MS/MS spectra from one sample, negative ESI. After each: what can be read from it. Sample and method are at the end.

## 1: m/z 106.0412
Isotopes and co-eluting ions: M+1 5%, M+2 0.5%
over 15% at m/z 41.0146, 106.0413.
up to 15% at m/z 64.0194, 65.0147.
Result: Ion C5H4N3-, likely [M-H]- of C5H5N3; structure open. Estimated probability 0.90. Retention 20.0 min. Energy setting: 77.

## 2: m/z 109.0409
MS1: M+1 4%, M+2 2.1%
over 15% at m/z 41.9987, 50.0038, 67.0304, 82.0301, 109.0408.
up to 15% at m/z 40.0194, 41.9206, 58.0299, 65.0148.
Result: Ion C5H5N2O-, likely [M-H]- of C5H6N2O; structure open. Estimated probability 0.99. Retention 20.0 min. Energy setting: 77.
Structure candidates for C5H6N2O [M-H]-, most likely first: N-[(Z)-2-cyanoethenyl]acetamide, CC(=O)NC=CC#N 30% | N-(1-cyanoethenyl)acetamide, C=C(C#N)NC(C)=O 8% | something else 62%

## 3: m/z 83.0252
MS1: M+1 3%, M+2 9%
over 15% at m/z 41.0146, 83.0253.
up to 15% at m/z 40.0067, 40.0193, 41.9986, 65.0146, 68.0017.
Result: Composition C3H3N2O-; not identified further. Estimated probability 1.00. Retention 20.0 min. Energy setting: 77.

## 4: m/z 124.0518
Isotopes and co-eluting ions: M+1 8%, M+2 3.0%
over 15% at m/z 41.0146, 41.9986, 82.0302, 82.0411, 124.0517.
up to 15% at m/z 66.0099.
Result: Composition C5H6N3O-; not identified further. Estimated probability 1.00. Retention 20.0 min. Energy setting: 77.

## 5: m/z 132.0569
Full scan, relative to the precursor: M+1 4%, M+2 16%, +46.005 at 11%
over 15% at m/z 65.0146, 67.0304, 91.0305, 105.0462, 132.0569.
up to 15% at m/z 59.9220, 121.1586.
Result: Composition C7H6N3-; not identified further. Estimated probability 1.00. Retention 20.0 min. Energy setting: 77.

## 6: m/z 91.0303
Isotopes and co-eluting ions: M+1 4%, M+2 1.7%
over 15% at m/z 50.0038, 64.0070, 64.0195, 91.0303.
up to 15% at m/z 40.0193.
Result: Composition C5H3N2-; not identified further. Estimated probability 1.00. Retention 20.0 min. Energy setting: 77.

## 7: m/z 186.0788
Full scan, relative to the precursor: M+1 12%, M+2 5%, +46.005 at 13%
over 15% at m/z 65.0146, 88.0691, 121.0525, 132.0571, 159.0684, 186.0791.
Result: Ion C9H8N5-, likely [M-H]- of C9H9N5; structure open. Estimated probability 0.98. Retention 20.0 min. Energy setting: 77.

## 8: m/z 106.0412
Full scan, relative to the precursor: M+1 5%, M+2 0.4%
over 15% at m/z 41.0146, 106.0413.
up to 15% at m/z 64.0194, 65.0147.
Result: Composition C5H4N3-; not identified further. Estimated probability 1.00. Retention 20.0 min. Energy setting: 77.

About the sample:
Organism or sample type: Escherichia coli
Instrument: Thermo Orbitrap Exploris 240
Material: bacterial cell pellet
Time: 2 h
Treatment: untreated growth control
Strain: clinical isolate
Dataset: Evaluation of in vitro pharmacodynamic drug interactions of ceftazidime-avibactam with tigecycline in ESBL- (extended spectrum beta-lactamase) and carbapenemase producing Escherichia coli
